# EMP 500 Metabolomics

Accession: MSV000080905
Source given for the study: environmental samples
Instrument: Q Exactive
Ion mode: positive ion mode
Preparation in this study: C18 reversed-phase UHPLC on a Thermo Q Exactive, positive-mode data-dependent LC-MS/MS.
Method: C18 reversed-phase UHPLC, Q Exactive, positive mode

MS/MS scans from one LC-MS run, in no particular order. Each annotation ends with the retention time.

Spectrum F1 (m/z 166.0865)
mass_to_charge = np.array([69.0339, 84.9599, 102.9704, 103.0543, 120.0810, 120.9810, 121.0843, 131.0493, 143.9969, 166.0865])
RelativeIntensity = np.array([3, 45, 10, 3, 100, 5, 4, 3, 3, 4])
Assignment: Composition C9H12NO2+; not identified further. May be an in-source fragment. RT 0.5 min.
Peak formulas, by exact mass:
- 120.0810: C8H10N+ loss of CH2O2
- 166.0865: C9H12NO2+ (precursor)

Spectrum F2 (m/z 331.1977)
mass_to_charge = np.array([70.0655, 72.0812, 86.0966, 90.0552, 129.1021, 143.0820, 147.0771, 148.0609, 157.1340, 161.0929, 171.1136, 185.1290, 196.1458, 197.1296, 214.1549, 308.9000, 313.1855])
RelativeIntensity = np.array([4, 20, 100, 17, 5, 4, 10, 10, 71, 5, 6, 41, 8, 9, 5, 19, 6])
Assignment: Likely formula C14H26N4O5 ([M+H]+, ion C14H27N4O5+). Class: Polypeptides. RT 0.5 min.
Peak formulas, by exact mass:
- 72.0812: C4H10N+
- 86.0966: C5H12N+
- 90.0552: C3H8NO2+
- 129.1021: C6H13N2O+
- 143.0820: C6H11N2O2+
- 147.0771: C5H11N2O3+
- 148.0609: C5H10NO4+
- 157.1340: C8H17N2O+
- 161.0929: C6H13N2O3+
- 171.1136: C8H15N2O2+
- 185.1290: C9H17N2O2+
- 197.1296: C10H17N2O2+
- 214.1549: C10H20N3O2+

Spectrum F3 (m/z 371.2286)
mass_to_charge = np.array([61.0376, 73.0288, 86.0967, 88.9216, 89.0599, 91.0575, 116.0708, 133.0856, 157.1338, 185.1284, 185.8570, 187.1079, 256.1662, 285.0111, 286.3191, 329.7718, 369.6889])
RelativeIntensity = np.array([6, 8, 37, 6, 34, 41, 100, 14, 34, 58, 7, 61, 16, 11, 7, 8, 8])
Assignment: Likely formula C17H30N4O5 ([M+H]+, ion C17H31N4O5+). Class: Polypeptides. RT 1.6 min.
Chance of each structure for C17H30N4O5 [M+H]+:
- 15% Ala-Leu-Ala-Pro, CC(C)CC(NC(=O)C(C)N)C(=O)NC(C)C(=O)N1CCCC1C(=O)O
- 85% not listed
Peak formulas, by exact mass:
- 73.0288: C3H5O2+
- 86.0967: C5H12N+
- 116.0708: C5H10NO2+
- 157.1338: C8H17N2O+
- 185.1284: C9H17N2O2+
- 187.1079: C8H15N2O3+
- 256.1662: C12H22N3O3+

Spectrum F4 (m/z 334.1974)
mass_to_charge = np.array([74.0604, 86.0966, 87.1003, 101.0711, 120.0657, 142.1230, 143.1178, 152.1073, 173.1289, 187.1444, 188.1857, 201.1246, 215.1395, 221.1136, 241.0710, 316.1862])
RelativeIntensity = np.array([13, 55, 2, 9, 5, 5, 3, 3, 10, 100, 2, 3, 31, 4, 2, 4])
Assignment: Likely formula C14H27N3O6 ([M+H]+, ion C14H28N3O6+). Class: Polypeptides. RT 0.5 min.
Chance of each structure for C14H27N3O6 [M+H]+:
- 19% Thr-Leu-Thr, CC(C)CC(NC(=O)C(N)C(C)O)C(=O)NC(C(=O)O)C(C)O
- 11% Thr-Ile-Thr, CCC(C)C(NC(=O)C(N)C(C)O)C(=O)NC(C(=O)O)C(C)O
- 70% not listed
Peak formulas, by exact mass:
- 74.0604: C3H8NO+
- 86.0966: C5H12N+
- 101.0711: C4H9N2O+
- 120.0657: C4H10NO3+
- 142.1230: C8H16NO+
- 173.1289: C8H17N2O2+
- 187.1444: C9H19N2O2+
- 215.1395: C10H19N2O3+

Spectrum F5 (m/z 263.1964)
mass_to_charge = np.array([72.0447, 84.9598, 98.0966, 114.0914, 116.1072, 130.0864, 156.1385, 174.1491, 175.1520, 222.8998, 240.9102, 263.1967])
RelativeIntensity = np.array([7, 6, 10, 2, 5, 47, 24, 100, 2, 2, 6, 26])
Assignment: Likely formula C12H26N2O4 ([M+H]+, ion C12H27N2O4+). RT 0.7 min.
Peak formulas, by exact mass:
- 72.0447: C3H6NO+
- 98.0966: C6H12N+
- 116.1072: C6H14NO+
- 130.0864: C6H12NO2+
- 156.1385: C9H18NO+
- 174.1491: C9H20NO2+ loss of C3H7NO2
- 263.1967: C12H27N2O4+ (precursor)

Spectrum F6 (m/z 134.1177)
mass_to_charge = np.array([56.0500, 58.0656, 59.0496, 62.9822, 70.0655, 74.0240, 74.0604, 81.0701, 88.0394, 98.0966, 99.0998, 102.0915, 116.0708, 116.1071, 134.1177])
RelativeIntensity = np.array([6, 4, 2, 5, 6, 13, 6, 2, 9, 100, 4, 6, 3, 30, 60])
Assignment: Level 3: C6H15NO2 | [M+H]+ | Diisopropanolamine or isomer | C(NCC(C)O)C(C)O. RT 0.3 min.
Peak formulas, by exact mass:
- 56.0500: C3H6N+ loss of C3H10O2
- 58.0656: C3H8N+ loss of C3H8O2
- 59.0496: C3H7O+ loss of C3H9NO
- 70.0655: C4H8N+ loss of C2H8O2
- 81.0701: C6H9+ loss of 2 H2O + NH3
- 98.0966: C6H12N+ loss of 2 H2O
- 116.1071: C6H14NO+ loss of H2O
- 134.1177: C6H16NO2+ (precursor)

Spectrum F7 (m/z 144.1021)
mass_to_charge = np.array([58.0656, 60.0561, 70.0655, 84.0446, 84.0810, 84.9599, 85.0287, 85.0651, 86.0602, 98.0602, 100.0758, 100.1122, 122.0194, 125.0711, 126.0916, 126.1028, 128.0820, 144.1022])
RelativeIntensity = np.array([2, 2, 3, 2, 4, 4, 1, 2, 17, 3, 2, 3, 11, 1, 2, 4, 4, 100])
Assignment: Composition C7H14NO2+; not identified further. RT 0.3 min.
Peak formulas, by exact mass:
- 58.0656: C3H8N+ loss of C4H6O2
- 70.0655: C4H8N+ loss of C3H6O2
- 84.0446: C4H6NO+ loss of C3H8O
- 84.0810: C5H10N+ loss of C2H4O2
- 85.0287: C4H5O2+ loss of C3H9N
- 85.0651: C5H9O+ loss of C2H5NO
- 86.0602: C4H8NO+ loss of C3H6O
- 98.0602: C5H8NO+ loss of C2H6O
- 100.0758: C5H10NO+ loss of C2H4O
- 100.1122: C6H14N+ loss of CO2
- 126.0916: C7H12NO+ loss of H2O
- 144.1022: C7H14NO2+ (precursor)

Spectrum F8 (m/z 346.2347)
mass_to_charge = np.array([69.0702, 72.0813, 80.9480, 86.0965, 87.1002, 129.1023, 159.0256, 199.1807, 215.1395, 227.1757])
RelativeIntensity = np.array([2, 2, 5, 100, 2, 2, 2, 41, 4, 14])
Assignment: Likely formula C16H31N3O5 ([M+H]+, ion C16H32N3O5+). Class: Polypeptides. RT 1.5 min.
Peak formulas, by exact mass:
- 86.0965: C5H12N+
- 199.1807: C11H23N2O+
- 227.1757: C12H23N2O2+

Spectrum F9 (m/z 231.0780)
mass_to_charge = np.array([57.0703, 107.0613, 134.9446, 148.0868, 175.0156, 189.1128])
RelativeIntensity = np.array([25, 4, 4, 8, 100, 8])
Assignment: Likely formula C10H15O4P ([M+H]+, ion C10H16O4P+). RT 3.1 min.
Chance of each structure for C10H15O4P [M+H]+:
- 10% (4-tert-butylphenyl) dihydrogen phosphate, CC(C)(C)c1ccc(OP(=O)(O)O)cc1
- 90% not listed
Peak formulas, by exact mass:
- 57.0703: C4H9+
- 175.0156: C6H8O4P+ loss of C4H8

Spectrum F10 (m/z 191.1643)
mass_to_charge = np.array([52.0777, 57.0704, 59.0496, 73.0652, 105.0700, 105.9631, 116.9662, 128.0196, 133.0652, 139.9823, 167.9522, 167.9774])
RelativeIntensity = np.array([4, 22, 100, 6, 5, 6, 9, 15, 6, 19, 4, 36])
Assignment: Likely formula C10H22O3 ([M+H]+, ion C10H23O3+). Class: Organooxygen compounds. RT 2.9 min.
Chance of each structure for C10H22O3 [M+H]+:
- 21% 1-(1-butoxypropan-2-yloxy)propan-2-ol, CCCCOCC(C)OCC(C)O
- 5% 3-(3-butoxypropoxy)propan-1-ol, CCCCOCCCOCCCO (in silico)
- 4% 2-(2-butoxypropoxy)propan-1-ol, CCCCOC(C)COC(C)CO
- 70% not listed
Peak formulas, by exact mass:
- 57.0704: C4H9+
- 59.0496: C3H7O+
- 73.0652: C4H9O+

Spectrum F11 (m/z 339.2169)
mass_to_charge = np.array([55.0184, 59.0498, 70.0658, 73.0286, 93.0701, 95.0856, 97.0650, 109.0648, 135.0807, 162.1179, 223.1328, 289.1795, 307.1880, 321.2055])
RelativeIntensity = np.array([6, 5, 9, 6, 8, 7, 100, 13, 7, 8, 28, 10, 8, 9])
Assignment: Composition C19H31O5+; not identified further. RT 3.1 min.
Peak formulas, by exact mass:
- 55.0184: C3H3O+
- 59.0498: C3H7O+
- 73.0286: C3H5O2+
- 93.0701: C7H9+
- 95.0856: C7H11+
- 97.0650: C6H9O+
- 109.0648: C7H9O+
- 135.0807: C9H11O+
- 223.1328: C13H19O3+
- 289.1795: C18H25O3+ loss of CH6O2
- 321.2055: C19H29O4+ loss of H2O

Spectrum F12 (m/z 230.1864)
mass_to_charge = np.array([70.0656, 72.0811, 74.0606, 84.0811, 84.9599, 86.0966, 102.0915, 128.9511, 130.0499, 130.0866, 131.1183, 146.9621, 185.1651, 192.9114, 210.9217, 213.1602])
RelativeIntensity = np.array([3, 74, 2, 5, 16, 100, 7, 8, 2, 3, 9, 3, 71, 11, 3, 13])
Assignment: Likely formula C11H23N3O2 ([M+H]+, ion C11H24N3O2+). Class: Carboxylic acids and derivatives. RT 0.5 min.
Peak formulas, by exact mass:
- 72.0811: C4H10N+
- 84.0811: C5H10N+
- 86.0966: C5H12N+
- 102.0915: C5H12NO+
- 131.1183: C6H15N2O+ loss of C5H9NO
- 185.1651: C10H21N2O+ loss of CH3NO
- 213.1602: C11H21N2O2+ loss of NH3

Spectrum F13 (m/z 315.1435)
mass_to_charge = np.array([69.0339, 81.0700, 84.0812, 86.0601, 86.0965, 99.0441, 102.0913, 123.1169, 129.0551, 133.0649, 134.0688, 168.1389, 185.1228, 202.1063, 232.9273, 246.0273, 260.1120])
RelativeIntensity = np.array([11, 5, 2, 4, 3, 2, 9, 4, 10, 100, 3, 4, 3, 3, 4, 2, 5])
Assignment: Likely formula C15H22O7 ([M+H]+, ion C15H23O7+). Class: Benzene and substituted derivatives. RT 2.2 min.
Chance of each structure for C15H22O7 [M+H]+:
- 35% [(2S,3R,4R,5R)-2,3,4,5,6-pentahydroxyhexyl] 4-ethylbenzoate, CCc1ccc(C(=O)OCC(O)C(O)C(O)C(O)CO)cc1
- 65% not listed
Peak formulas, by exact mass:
- 69.0339: C4H5O+
- 81.0700: C6H9+
- 129.0551: C6H9O3+
- 133.0649: C9H9O+

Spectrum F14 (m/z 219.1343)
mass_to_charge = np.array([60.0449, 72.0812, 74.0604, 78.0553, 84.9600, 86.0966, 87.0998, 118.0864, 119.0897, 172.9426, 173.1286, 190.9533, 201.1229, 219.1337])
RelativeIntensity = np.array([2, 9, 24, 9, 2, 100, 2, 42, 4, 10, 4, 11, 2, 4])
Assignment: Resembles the [M+H]+ spectrum of gamma-Glutamyl-2-aminobutyric acid (CCC(NC(=O)CCC(N)C(=O)O)C(=O)O, m/z 233.1132); the precursor differs by +H2 -O. Likely C9H18N2O4, observed as [M+H]+. The scaffold is a hypothesis. RT 0.4 min.
Peak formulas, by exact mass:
- 60.0449: C2H6NO+
- 72.0812: C4H10N+
- 74.0604: C3H8NO+
- 86.0966: C5H12N+
- 118.0864: C5H12NO2+
- 173.1286: C8H17N2O2+ loss of CH2O2
- 219.1337: C9H19N2O4+ (precursor)

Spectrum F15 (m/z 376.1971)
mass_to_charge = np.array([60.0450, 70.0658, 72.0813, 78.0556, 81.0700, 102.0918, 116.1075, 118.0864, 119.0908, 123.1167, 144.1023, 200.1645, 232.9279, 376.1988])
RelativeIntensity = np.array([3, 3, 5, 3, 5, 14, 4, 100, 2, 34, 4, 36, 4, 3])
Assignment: Composition C17H30NO8+; not identified further. RT 1.7 min.
Peak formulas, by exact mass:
- 72.0813: C4H10N+
- 81.0700: C6H9+
- 102.0918: C5H12NO+
- 118.0864: C5H12NO2+
- 123.1167: C9H15+
- 144.1023: C7H14NO2+
- 200.1645: C11H22NO2+
- 376.1988: C17H30NO8+ (precursor)

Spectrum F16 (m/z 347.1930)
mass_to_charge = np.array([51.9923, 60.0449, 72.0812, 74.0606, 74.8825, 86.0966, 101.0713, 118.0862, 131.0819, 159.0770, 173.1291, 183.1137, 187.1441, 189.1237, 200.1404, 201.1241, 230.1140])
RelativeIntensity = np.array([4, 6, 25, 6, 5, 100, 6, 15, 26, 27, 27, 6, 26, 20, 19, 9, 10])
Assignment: Likely formula C14H26N4O6 ([M+H]+, ion C14H27N4O6+). Class: Polypeptides. RT 0.5 min.
Peak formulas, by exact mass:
- 60.0449: C2H6NO+
- 72.0812: C4H10N+
- 74.0606: C3H8NO+
- 86.0966: C5H12N+
- 101.0713: C4H9N2O+
- 118.0862: C5H12NO2+
- 131.0819: C5H11N2O2+
- 159.0770: C6H11N2O3+
- 173.1291: C8H17N2O2+
- 183.1137: C9H15N2O2+
- 187.1441: C9H19N2O2+
- 189.1237: C8H17N2O3+
- 200.1404: C9H18N3O2+
- 201.1241: C9H17N2O3+
- 230.1140: C9H16N3O4+

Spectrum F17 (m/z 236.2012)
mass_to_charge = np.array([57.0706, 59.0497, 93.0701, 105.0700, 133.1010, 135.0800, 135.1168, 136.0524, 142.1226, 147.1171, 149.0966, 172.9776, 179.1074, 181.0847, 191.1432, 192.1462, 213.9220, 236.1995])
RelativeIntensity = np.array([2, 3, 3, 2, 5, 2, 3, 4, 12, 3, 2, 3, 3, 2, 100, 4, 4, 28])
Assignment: Composition C15H26NO+; not identified further. RT 2.9 min.
Peak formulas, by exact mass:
- 133.1010: C10H13+
- 142.1226: C8H16NO+ loss of C7H10
- 191.1432: C13H19O+ loss of C2H7N
- 236.1995: C15H26NO+ (precursor)

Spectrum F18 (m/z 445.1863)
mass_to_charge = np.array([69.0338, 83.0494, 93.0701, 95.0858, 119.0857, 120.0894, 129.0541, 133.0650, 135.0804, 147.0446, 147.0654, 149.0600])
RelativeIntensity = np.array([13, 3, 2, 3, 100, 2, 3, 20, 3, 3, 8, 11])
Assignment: Composition C24H29O8+; not identified further. RT 3.2 min.
Peak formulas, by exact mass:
- 69.0338: C4H5O+
- 119.0857: C9H11+
- 133.0650: C9H9O+
- 147.0654: C6H11O4+
- 149.0600: C9H9O2+

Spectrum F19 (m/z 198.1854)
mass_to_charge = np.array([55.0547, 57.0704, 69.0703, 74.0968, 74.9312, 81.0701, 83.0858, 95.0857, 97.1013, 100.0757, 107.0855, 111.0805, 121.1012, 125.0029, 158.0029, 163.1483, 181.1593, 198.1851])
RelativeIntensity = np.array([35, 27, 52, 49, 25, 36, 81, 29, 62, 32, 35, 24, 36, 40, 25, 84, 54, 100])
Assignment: Composition C12H24NO+; not identified further. RT 2.8 min.
Peak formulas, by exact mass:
- 55.0547: C4H7+
- 57.0704: C4H9+
- 69.0703: C5H9+
- 74.0968: C4H12N+
- 81.0701: C6H9+
- 83.0858: C6H11+
- 95.0857: C7H11+
- 97.1013: C7H13+
- 100.0757: C5H10NO+ loss of C7H14
- 107.0855: C8H11+ loss of C4H13NO
- 111.0805: C7H11O+ loss of C5H13N
- 121.1012: C9H13+ loss of C3H11NO
- 163.1483: C12H19+ loss of H2O + NH3
- 181.1593: C12H21O+ loss of NH3
- 198.1851: C12H24NO+ (precursor)

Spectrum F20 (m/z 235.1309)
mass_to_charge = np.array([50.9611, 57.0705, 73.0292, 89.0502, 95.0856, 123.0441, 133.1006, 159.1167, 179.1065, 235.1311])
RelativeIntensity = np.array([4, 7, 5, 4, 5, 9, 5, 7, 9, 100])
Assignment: Composition C12H20NaO3+; not identified further. Another ion of the same compound would help confirm this. RT 2.8 min.
Peak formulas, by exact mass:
- 57.0705: C4H9+
- 73.0292: C3H5O2+
- 95.0856: C7H11+
- 123.0441: C7H7O2+
- 133.1006: C10H13+
- 159.1167: C12H15+ loss of H5NaO3
- 179.1065: C11H15O2+ loss of CH5NaO
- 235.1311: C12H20NaO3+ (precursor)

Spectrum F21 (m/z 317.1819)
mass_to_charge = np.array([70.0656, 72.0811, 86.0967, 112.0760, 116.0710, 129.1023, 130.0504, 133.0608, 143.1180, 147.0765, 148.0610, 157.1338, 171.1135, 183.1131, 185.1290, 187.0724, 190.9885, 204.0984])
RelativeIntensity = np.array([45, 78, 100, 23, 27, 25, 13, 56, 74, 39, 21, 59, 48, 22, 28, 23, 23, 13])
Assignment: Likely formula C13H24N4O5 ([M+H]+, ion C13H25N4O5+). RT 0.4 min.
Peak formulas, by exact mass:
- 70.0656: C4H8N+
- 72.0811: C4H10N+
- 86.0967: C5H12N+
- 112.0760: C6H10NO+
- 116.0710: C5H10NO2+
- 129.1023: C6H13N2O+
- 130.0504: C5H8NO3+
- 133.0608: C4H9N2O3+
- 143.1180: C7H15N2O+
- 147.0765: C5H11N2O3+
- 148.0610: C5H10NO4+
- 157.1338: C8H17N2O+
- 171.1135: C8H15N2O2+
- 183.1131: C9H15N2O2+
- 185.1290: C9H17N2O2+
- 187.0724: C7H11N2O4+
- 204.0984: C7H14N3O4+

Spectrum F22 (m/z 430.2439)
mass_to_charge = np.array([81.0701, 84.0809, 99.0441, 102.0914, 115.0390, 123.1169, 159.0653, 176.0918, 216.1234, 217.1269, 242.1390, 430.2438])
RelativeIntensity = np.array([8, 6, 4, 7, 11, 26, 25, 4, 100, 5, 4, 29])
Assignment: Composition C21H36NO8+; not identified further. Class: Carboxylic acids and derivatives. RT 2.3 min.
Peak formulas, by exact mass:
- 81.0701: C6H9+
- 84.0809: C5H10N+
- 99.0441: C5H7O2+
- 102.0914: C5H12NO+
- 115.0390: C5H7O3+
- 123.1169: C9H15+
- 159.0653: C7H11O4+
- 176.0918: C7H14NO4+
- 216.1234: C10H18NO4+
- 430.2438: C21H36NO8+ (precursor)
